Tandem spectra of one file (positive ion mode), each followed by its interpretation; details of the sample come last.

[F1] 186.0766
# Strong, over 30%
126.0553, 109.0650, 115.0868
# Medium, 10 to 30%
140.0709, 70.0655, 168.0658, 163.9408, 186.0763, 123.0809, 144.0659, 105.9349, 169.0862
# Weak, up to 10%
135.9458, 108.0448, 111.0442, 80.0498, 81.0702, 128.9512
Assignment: Ion formula C8H12NO4+; adduct and structure open. (p = 0.97). RT = 0.6 min.
Fragment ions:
  m/z 186.0763 precursor
  m/z 168.0658 C8H10NO3+
  m/z 144.0659 C6H10NO3+
  m/z 140.0709 C7H10NO2+
  m/z 126.0553 C6H8NO2+
  m/z 111.0442 C6H7O2+
  m/z 109.0650 C7H9O+
  m/z 108.0448 C6H6NO+
  m/z 81.0702 C6H9+
  m/z 80.0498 C5H6N+
  m/z 70.0655 C4H8N+

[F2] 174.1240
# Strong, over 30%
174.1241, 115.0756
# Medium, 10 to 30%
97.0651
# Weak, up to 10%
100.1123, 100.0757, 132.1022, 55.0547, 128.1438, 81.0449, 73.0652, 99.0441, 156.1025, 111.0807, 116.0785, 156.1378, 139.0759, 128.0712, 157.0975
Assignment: Ion C7H16N3O2+, likely [M+H]+ of C7H15N3O2; structure open. (p = 0.94). RT = 0.7 min.
Fragment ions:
  m/z 174.1241 precursor
  m/z 132.1022 C6H14NO2+
  m/z 115.0756 C6H11O2+
  m/z 100.1123 C6H14N+
  m/z 100.0757 C5H10NO+
  m/z 99.0441 C5H7O2+
  m/z 97.0651 C6H9O+
  m/z 81.0449 C4H5N2+
  m/z 73.0652 C4H9O+
  m/z 55.0547 C4H7+

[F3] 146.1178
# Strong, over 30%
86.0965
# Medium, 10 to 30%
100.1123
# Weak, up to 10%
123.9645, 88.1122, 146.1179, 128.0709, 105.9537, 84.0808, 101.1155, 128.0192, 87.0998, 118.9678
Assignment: Ion formula C7H16NO2+; adduct and structure open. Likely class: Carboxylic acids and derivatives. (p = 1.00). RT = 1.0 min.
Fragment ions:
  m/z 146.1179 precursor
  m/z 100.1123 C6H14N+
  m/z 88.1122 C5H14N+
  m/z 86.0965 C5H12N+

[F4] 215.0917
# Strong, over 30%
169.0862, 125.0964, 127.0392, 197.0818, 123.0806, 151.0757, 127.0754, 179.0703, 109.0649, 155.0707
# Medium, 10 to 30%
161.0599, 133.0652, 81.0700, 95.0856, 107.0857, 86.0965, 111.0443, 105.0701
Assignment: Precursor ion composition C10H15O5+; no structure assigned. RT = 1.1 min.
Fragment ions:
  m/z 197.0818 C10H13O4+
  m/z 179.0703 C10H11O3+
  m/z 169.0862 C9H13O3+
  m/z 161.0599 C10H9O2+
  m/z 155.0707 C8H11O3+
  m/z 151.0757 C9H11O2+
  m/z 133.0652 C9H9O+
  m/z 127.0754 C7H11O2+
  m/z 127.0392 C6H7O3+
  m/z 125.0964 C8H13O+
  m/z 111.0443 C6H7O2+
  m/z 109.0649 C7H9O+
  m/z 107.0857 C8H11+
  m/z 105.0701 C8H9+
  m/z 95.0856 C7H11+
  m/z 81.0700 C6H9+

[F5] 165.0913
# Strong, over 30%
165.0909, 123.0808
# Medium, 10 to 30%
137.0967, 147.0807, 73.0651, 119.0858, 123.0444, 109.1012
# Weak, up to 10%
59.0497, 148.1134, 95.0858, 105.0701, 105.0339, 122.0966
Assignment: Ion formula C10H13O2+; adduct and structure open. May be an in-source fragment. (p = 1.00). RT = 1.9 min.
Fragment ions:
  m/z 165.0909 precursor
  m/z 147.0807 C10H11O+
  m/z 137.0967 C9H13O+
  m/z 123.0444 C7H7O2+
  m/z 119.0858 C9H11+
  m/z 109.1012 C8H13+
  m/z 105.0701 C8H9+
  m/z 105.0339 C7H5O+
  m/z 95.0858 C7H11+
  m/z 73.0651 C4H9O+
  m/z 59.0497 C3H7O+

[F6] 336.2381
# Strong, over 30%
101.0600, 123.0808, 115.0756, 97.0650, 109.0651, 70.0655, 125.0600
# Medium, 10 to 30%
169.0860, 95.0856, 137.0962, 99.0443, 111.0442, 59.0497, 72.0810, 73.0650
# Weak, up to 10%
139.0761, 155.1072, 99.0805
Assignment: Ion formula C16H34NO6+; adduct and structure open. (p = 0.94). RT = 2.1 min.
Fragment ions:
  m/z 169.0860 C9H13O3+
  m/z 155.1072 C9H15O2+
  m/z 139.0761 C8H11O2+
  m/z 137.0962 C9H13O+
  m/z 125.0600 C7H9O2+
  m/z 115.0756 C6H11O2+
  m/z 111.0442 C6H7O2+
  m/z 109.0651 C7H9O+
  m/z 101.0600 C5H9O2+
  m/z 99.0805 C6H11O+
  m/z 99.0443 C5H7O2+
  m/z 97.0650 C6H9O+
  m/z 95.0856 C7H11+
  m/z 73.0650 C4H9O+
  m/z 59.0497 C3H7O+

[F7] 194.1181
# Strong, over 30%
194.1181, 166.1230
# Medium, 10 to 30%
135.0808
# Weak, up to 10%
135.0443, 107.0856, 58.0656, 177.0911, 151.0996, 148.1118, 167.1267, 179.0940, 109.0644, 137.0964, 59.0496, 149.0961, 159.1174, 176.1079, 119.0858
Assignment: Ion C11H16NO2+, likely [M+H]+ of C11H15NO2; structure open. (p = 0.87). RT = 2.4 min.
Fragment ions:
  m/z 194.1181 precursor
  m/z 177.0911 C11H13O2+
  m/z 176.1079 C11H14NO+
  m/z 166.1230 C10H16NO+
  m/z 149.0961 C10H13O+
  m/z 148.1118 C10H14N+
  m/z 137.0964 C9H13O+
  m/z 135.0808 C9H11O+
  m/z 135.0443 C8H7O2+
  m/z 119.0858 C9H11+
  m/z 109.0644 C7H9O+
  m/z 107.0856 C8H11+
  m/z 59.0496 C3H7O+
  m/z 58.0656 C3H8N+

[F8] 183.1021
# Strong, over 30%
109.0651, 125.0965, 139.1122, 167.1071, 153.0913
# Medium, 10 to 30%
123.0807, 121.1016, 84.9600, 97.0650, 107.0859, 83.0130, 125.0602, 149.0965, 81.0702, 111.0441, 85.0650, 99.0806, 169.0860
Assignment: Ion formula C10H15O3+; adduct and structure open. (p = 0.97). RT = 2.6 min.
Fragment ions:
  m/z 169.0860 C9H13O3+
  m/z 153.0913 C9H13O2+
  m/z 139.1122 C9H15O+
  m/z 125.0965 C8H13O+
  m/z 125.0602 C7H9O2+
  m/z 121.1016 C9H13+
  m/z 111.0441 C6H7O2+
  m/z 109.0651 C7H9O+
  m/z 107.0859 C8H11+
  m/z 99.0806 C6H11O+
  m/z 97.0650 C6H9O+
  m/z 85.0650 C5H9O+
  m/z 83.0130 C4H3O2+
  m/z 81.0702 C6H9+

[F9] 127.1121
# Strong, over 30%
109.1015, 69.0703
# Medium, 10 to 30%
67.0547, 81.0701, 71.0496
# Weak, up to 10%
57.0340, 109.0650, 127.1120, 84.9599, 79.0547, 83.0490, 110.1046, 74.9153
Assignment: Ion formula C8H15O+; adduct and structure open. (p = 1.00). RT = 2.9 min.
Fragment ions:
  m/z 127.1120 precursor
  m/z 109.1015 C8H13+
  m/z 81.0701 C6H9+
  m/z 79.0547 C6H7+
  m/z 71.0496 C4H7O+
  m/z 69.0703 C5H9+
  m/z 67.0547 C5H7+
  m/z 57.0340 C3H5O+

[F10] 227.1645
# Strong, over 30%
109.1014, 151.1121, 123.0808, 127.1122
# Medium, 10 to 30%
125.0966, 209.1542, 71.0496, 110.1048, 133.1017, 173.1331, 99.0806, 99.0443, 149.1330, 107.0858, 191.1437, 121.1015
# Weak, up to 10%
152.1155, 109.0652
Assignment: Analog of 6-[(2Z)-pent-2-en-1-yl]oxan-2-one (CCC=CCC1CCCC(=O)O1); mass difference +58.0419, +C3H6O. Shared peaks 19, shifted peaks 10. Formula C13H22O3, [M+H]+. The link is tentative. RT = 2.9 min.
Fragment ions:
  m/z 209.1542 C13H21O2+
  m/z 191.1437 C13H19O+
  m/z 151.1121 C10H15O+
  m/z 133.1017 C10H13+
  m/z 127.1122 C8H15O+
  m/z 125.0966 C8H13O+
  m/z 109.1014 C8H13+
  m/z 109.0652 C7H9O+
  m/z 107.0858 C8H11+
  m/z 99.0443 C5H7O2+
  m/z 71.0496 C4H7O+

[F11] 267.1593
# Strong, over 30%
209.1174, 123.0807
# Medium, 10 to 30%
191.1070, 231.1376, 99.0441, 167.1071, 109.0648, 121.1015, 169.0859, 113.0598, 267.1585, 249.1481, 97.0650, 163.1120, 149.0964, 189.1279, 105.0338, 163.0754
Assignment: Ion formula C15H23O4+; adduct and structure open. (p = 1.00). RT = 3.1 min.
Fragment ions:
  m/z 267.1585 precursor
  m/z 249.1481 C15H21O3+
  m/z 231.1376 C15H19O2+
  m/z 209.1174 C12H17O3+
  m/z 191.1070 C12H15O2+
  m/z 189.1279 C13H17O+
  m/z 169.0859 C9H13O3+
  m/z 167.1071 C10H15O2+
  m/z 163.1120 C11H15O+
  m/z 163.0754 C10H11O2+
  m/z 149.0964 C10H13O+
  m/z 121.1015 C9H13+
  m/z 113.0598 C6H9O2+
  m/z 109.0648 C7H9O+
  m/z 105.0338 C7H5O+
  m/z 99.0441 C5H7O2+
  m/z 97.0650 C6H9O+

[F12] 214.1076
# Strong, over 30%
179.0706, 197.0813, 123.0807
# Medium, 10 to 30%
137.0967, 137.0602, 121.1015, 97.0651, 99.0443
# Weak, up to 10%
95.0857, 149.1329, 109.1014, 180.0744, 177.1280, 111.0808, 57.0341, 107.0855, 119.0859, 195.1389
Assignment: Ion formula C10H16NO4+; adduct and structure open. (p = 1.00). RT = 3.6 min.
Fragment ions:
  m/z 197.0813 C10H13O4+
  m/z 179.0706 C10H11O3+
  m/z 137.0967 C9H13O+
  m/z 137.0602 C8H9O2+
  m/z 121.1015 C9H13+
  m/z 119.0859 C9H11+
  m/z 111.0808 C7H11O+
  m/z 109.1014 C8H13+
  m/z 107.0855 C8H11+
  m/z 99.0443 C5H7O2+
  m/z 97.0651 C6H9O+
  m/z 95.0857 C7H11+
  m/z 57.0341 C3H5O+

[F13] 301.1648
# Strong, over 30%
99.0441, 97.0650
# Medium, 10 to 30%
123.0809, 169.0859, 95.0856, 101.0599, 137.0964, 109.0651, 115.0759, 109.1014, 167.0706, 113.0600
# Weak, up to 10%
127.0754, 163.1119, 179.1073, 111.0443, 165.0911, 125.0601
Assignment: Ion formula C15H25O6+; adduct and structure open. (p = 0.92). RT = 3.7 min.
Fragment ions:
  m/z 179.1073 C11H15O2+
  m/z 169.0859 C9H13O3+
  m/z 167.0706 C9H11O3+
  m/z 165.0911 C10H13O2+
  m/z 163.1119 C11H15O+
  m/z 137.0964 C9H13O+
  m/z 127.0754 C7H11O2+
  m/z 125.0601 C7H9O2+
  m/z 115.0759 C6H11O2+
  m/z 113.0600 C6H9O2+
  m/z 111.0443 C6H7O2+
  m/z 109.1014 C8H13+
  m/z 109.0651 C7H9O+
  m/z 101.0599 C5H9O2+
  m/z 99.0441 C5H7O2+
  m/z 97.0650 C6H9O+
  m/z 95.0856 C7H11+

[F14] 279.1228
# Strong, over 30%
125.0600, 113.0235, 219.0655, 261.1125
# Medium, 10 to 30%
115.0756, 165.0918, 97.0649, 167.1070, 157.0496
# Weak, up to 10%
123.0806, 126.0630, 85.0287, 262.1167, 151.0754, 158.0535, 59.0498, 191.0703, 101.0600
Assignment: Ion C15H19O5+, likely [M+H]+ of C15H18O5; structure open. (p = 0.86). RT = 3.7 min.
Fragment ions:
  m/z 261.1125 C15H17O4+
  m/z 219.0655 C12H11O4+
  m/z 191.0703 C11H11O3+
  m/z 167.1070 C10H15O2+
  m/z 165.0918 C10H13O2+
  m/z 157.0496 C7H9O4+
  m/z 151.0754 C9H11O2+
  m/z 125.0600 C7H9O2+
  m/z 115.0756 C6H11O2+
  m/z 113.0235 C5H5O3+
  m/z 101.0600 C5H9O2+
  m/z 97.0649 C6H9O+
  m/z 85.0287 C4H5O2+
  m/z 59.0498 C3H7O+

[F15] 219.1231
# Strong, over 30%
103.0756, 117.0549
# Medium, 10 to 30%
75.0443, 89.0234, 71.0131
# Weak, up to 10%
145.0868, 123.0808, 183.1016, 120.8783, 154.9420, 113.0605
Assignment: Ion C10H19O5+, likely [M+H]+ of C10H18O5; structure open. (p = 0.95). RT = 4.0 min.
Fragment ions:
  m/z 117.0549 C5H9O3+
  m/z 103.0756 C5H11O2+
  m/z 89.0234 C3H5O3+
  m/z 75.0443 C3H7O2+
  m/z 71.0131 C3H3O2+
Ranked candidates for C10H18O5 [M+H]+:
  diethyl 2-ethoxy-2-methylpropanedioate, CCOC(=O)C(C)(OCC)C(=O)OCC: 0.07
  ethyl 4,4-diethoxy-2-oxobutanoate, CCOC(=O)C(=O)CC(OCC)OCC: 0.07
  ethyl 4,4-diethoxy-3-oxobutanoate, CCOC(=O)CC(=O)C(OCC)OCC: 0.04
  not listed: 0.82

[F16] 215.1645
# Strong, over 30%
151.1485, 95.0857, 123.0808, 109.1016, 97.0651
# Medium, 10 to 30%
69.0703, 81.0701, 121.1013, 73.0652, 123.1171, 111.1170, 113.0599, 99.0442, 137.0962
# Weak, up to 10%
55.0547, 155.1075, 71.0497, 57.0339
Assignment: Ion C12H23O3+, likely [M+H]+ of C12H22O3; structure open. (p = 0.96). RT = 4.1 min.
Fragment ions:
  m/z 155.1075 C9H15O2+
  m/z 151.1485 C11H19+
  m/z 137.0962 C9H13O+
  m/z 123.1171 C9H15+
  m/z 121.1013 C9H13+
  m/z 113.0599 C6H9O2+
  m/z 111.1170 C8H15+
  m/z 109.1016 C8H13+
  m/z 99.0442 C5H7O2+
  m/z 97.0651 C6H9O+
  m/z 95.0857 C7H11+
  m/z 81.0701 C6H9+
  m/z 73.0652 C4H9O+
  m/z 71.0497 C4H7O+
  m/z 69.0703 C5H9+
  m/z 57.0339 C3H5O+
  m/z 55.0547 C4H7+

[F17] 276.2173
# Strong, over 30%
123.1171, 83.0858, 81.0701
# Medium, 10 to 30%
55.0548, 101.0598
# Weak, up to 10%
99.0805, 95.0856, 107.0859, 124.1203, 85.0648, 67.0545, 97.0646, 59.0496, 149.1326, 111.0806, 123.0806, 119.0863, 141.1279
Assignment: Ion C14H30NO4+, likely [M+NH4]+ of C14H26O4; structure open. (p = 0.95). RT = 4.3 min.
Fragment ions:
  m/z 149.1326 C11H17+
  m/z 141.1279 C9H17O+
  m/z 123.1171 C9H15+
  m/z 119.0863 C9H11+
  m/z 111.0806 C7H11O+
  m/z 107.0859 C8H11+
  m/z 101.0598 C5H9O2+
  m/z 99.0805 C6H11O+
  m/z 97.0646 C6H9O+
  m/z 95.0856 C7H11+
  m/z 85.0648 C5H9O+
  m/z 83.0858 C6H11+
  m/z 81.0701 C6H9+
  m/z 67.0545 C5H7+
  m/z 59.0496 C3H7O+
  m/z 55.0548 C4H7+

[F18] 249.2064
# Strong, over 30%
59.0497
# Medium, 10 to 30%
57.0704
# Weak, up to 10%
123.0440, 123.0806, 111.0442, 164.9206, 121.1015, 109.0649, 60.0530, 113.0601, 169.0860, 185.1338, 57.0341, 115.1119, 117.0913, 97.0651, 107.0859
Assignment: Ion C13H29O4+, likely [M+H]+ of C13H28O4; structure open. Likely class: Organooxygen compounds. (p = 0.96). RT = 4.3 min.
Fragment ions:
  m/z 59.0497 C3H7O+
  m/z 57.0704 C4H9+
Ranked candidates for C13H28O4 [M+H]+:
  Tri(propylene glycol) butyl ether, CCCCOCC(C)OCC(C)OCC(C)O: 0.11
  2-[2-(2-butoxypropoxy)propoxy]propan-1-ol, CCCCOC(C)COC(C)COC(C)CO: 0.04
  3-[3-(3-butoxypropoxy)propoxy]propan-1-ol, CCCCOCCCOCCCOCCCO: 0.03
  not listed: 0.82

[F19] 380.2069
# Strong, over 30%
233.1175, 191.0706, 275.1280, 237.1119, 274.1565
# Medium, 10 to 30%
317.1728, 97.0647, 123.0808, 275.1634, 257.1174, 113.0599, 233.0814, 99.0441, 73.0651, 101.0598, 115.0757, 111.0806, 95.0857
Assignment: Ion C20H30NO6+, likely [M+NH4]+ of C20H26O6; structure open. (p = 0.93). RT = 4.3 min.
Fragment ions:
  m/z 275.1280 C16H19O4+
  m/z 274.1565 C17H22O3+•
  m/z 237.1119 C13H17O4+
  m/z 233.1175 C14H17O3+
  m/z 233.0814 C13H13O4+
  m/z 191.0706 C11H11O3+
  m/z 115.0757 C6H11O2+
  m/z 113.0599 C6H9O2+
  m/z 111.0806 C7H11O+
  m/z 101.0598 C5H9O2+
  m/z 99.0441 C5H7O2+
  m/z 97.0647 C6H9O+
  m/z 95.0857 C7H11+
  m/z 73.0651 C4H9O+

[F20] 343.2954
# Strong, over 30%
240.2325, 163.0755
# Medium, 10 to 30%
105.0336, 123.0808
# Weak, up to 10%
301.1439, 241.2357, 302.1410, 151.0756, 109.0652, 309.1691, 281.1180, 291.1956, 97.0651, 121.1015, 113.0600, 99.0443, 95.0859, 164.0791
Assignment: Ion formula C19H39N2O3+; adduct and structure open. (p = 1.00). RT = 4.5 min.
Fragment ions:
  m/z 240.2325 C15H30NO+
  m/z 163.0755 C10H11O2+
  m/z 151.0756 C9H11O2+
  m/z 109.0652 C7H9O+
  m/z 105.0336 C7H5O+

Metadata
Organism or sample type: Homo sapiens
Instrument: Q Exactive
Study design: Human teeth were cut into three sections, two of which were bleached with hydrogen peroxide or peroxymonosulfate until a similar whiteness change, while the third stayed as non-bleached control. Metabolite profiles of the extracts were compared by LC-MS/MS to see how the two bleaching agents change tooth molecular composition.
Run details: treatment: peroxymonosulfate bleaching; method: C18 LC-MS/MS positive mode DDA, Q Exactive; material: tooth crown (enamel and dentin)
Project: phase 3 300 human teeth samples
Keywords: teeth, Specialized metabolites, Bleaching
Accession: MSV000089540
